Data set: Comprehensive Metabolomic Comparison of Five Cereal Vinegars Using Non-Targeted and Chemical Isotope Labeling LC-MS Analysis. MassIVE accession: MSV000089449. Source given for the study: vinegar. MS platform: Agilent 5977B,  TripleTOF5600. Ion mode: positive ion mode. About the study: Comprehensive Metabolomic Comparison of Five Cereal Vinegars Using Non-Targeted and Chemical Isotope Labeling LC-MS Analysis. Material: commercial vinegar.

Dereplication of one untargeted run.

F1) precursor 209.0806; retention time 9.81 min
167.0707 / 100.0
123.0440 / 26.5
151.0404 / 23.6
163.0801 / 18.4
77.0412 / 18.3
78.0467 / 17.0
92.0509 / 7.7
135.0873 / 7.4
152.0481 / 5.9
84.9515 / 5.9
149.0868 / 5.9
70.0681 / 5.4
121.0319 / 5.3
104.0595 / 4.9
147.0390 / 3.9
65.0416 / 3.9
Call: The ion is C11H13O4+. Another ion of the same compound would help confirm this.

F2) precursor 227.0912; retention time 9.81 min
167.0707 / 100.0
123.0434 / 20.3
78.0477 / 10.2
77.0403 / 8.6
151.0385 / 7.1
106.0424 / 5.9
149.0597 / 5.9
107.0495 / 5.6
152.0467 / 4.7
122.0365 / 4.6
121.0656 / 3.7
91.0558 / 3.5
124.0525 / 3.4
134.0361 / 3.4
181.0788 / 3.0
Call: Ion C11H15O5+, likely [M+H]+ of C11H14O5; structure open.

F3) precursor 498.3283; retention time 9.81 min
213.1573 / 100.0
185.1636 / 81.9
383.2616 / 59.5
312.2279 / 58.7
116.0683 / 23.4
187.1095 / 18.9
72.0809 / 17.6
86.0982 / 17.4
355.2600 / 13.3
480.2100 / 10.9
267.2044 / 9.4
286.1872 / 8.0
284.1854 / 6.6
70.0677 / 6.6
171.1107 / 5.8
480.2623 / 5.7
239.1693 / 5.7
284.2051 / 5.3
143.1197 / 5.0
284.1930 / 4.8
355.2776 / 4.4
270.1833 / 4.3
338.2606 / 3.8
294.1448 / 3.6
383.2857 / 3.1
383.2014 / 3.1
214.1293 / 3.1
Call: Ion C24H44N5O6+, likely [M+H]+ of C24H43N5O6; structure open. Class: Polypeptides.

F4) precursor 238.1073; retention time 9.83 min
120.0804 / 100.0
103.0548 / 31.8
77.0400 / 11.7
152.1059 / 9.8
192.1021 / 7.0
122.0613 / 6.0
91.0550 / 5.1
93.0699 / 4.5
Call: Ion C12H16NO4+, likely [M+H]+ of C12H15NO4; structure open.
Chance of each structure for C12H15NO4 [M+H]+: N-lactoyl-phenylalanine, CC(O)C(=O)NC(Cc1ccccc1)C(=O)O (0.06) | 2-[(2S)-2-amino-3-phenylpropanoyl]oxypropanoic acid, CC(OC(=O)C(N)Cc1ccccc1)C(=O)O (0.04) | other (0.90)

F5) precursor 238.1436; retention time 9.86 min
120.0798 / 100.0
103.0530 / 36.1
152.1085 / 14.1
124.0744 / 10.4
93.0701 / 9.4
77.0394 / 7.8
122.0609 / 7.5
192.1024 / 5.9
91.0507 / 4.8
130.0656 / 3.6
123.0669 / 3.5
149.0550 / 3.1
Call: Ion C13H20NO3+, likely [M+H]+ of C13H19NO3; structure open. Class: Carboxylic acids and derivatives.

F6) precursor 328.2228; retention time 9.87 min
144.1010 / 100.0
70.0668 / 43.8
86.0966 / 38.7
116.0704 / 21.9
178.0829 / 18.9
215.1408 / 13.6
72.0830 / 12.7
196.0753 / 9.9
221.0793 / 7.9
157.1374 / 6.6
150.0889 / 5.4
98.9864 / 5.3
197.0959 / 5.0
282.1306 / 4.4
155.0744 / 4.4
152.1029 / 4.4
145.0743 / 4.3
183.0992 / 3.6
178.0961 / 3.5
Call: Ion C16H30N3O4+, likely [M+H]+ of C16H29N3O4; structure open.

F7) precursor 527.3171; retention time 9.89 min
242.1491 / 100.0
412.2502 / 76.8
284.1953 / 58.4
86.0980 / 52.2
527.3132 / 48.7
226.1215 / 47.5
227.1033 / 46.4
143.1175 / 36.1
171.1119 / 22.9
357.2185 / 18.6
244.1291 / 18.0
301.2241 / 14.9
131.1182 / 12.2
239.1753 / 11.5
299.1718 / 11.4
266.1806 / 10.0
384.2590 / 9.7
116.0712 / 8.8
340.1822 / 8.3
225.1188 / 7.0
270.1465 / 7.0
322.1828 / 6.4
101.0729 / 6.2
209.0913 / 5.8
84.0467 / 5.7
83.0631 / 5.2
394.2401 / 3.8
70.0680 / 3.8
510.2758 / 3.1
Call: Ion C24H43N6O7+, likely [M+H]+ of C24H42N6O7; structure open. Class: Carboxylic acids and derivatives.

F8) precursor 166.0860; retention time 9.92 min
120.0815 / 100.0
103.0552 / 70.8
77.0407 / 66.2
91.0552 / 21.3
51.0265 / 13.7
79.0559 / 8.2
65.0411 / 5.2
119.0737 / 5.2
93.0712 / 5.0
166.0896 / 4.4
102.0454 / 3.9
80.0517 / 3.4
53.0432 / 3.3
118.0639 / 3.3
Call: [M+H]+, C9H11NO2, c1ccccc1CC(N)C(=O)O, Phenylalanine [level 2]. Compound class: Organic acids and derivatives > Carboxylic acids and derivatives.

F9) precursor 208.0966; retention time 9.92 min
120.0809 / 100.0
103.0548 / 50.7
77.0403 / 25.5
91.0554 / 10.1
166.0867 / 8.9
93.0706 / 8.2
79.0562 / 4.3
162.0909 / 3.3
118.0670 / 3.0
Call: [M+H]+, C11H13NO3, C(C)(O)=NC(Cc1ccccc1)C(=O)O, N-acetylphenylalanine [level 2]

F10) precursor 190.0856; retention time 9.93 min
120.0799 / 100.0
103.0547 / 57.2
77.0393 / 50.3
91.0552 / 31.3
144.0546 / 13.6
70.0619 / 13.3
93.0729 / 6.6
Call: Ion C11H12NO2+, likely [M+H]+ of C11H11NO2; structure open.

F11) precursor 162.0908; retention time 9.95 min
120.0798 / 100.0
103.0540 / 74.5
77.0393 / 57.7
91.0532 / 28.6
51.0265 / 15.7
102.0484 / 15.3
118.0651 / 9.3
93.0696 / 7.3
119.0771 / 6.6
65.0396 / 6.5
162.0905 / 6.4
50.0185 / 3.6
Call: The ion is C10H12NO+.

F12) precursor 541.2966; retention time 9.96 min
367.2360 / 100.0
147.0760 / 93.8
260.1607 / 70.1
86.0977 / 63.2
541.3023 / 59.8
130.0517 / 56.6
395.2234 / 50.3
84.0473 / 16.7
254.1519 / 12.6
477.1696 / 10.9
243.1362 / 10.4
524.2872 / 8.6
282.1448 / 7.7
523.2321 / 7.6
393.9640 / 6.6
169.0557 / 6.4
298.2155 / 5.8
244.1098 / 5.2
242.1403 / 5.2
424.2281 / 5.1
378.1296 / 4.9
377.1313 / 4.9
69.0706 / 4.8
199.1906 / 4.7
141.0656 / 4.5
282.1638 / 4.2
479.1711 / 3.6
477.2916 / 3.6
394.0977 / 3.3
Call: The ion is C24H41N6O8+.

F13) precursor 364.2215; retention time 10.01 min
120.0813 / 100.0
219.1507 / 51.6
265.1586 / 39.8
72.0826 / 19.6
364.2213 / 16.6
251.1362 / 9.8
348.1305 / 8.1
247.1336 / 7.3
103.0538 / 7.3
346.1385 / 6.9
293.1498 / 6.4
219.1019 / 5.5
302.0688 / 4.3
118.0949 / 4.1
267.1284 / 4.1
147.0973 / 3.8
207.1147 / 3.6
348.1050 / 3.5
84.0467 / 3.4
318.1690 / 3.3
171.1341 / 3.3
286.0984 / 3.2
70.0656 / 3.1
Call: [M+Na]+ of C17H31N3O4: diprotin A, CCC(C)C(N)C(=O)N1CCCC1C(=O)NC(C(=O)O)C(C)CC, or an isomer much like it. Class: Carboxylic acids and derivatives. Another ion of the same compound would help confirm this.

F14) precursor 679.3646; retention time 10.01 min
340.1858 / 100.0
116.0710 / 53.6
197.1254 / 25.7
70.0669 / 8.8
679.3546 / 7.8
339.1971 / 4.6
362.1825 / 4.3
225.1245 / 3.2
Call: The ion is C32H51N6O10+.

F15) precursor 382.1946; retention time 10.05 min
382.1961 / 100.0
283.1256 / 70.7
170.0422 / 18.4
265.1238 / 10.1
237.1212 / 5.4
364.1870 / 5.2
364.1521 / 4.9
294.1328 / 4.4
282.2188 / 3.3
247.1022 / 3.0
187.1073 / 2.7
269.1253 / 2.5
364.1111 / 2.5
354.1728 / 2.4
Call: Ion C16H29N3NaO6+, likely [M+Na]+ of C16H29N3O6; structure open.

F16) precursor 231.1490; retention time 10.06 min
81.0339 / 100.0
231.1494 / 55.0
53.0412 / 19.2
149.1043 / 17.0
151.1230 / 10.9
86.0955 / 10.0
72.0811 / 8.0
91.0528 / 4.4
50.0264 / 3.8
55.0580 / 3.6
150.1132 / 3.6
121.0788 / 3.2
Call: The ion is C14H19N2O+.

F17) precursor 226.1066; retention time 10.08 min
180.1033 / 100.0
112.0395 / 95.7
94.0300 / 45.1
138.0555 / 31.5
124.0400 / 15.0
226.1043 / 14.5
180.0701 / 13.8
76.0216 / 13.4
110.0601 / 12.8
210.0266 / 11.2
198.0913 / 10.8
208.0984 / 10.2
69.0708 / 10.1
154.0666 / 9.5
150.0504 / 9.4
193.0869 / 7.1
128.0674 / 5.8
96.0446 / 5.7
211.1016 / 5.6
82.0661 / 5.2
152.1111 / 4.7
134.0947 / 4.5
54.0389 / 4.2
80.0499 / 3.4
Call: Ion C11H16NO4+, likely [M+H]+ of C11H15NO4; structure open. Class: Carboxylic acids and derivatives.

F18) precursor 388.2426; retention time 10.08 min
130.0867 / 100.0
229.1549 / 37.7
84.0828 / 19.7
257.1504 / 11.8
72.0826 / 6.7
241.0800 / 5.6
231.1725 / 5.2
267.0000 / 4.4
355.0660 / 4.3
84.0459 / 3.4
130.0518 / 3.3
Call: Ion C18H34N3O6+, likely [M+H]+ of C18H33N3O6; structure open. Class: Carboxylic acids and derivatives.
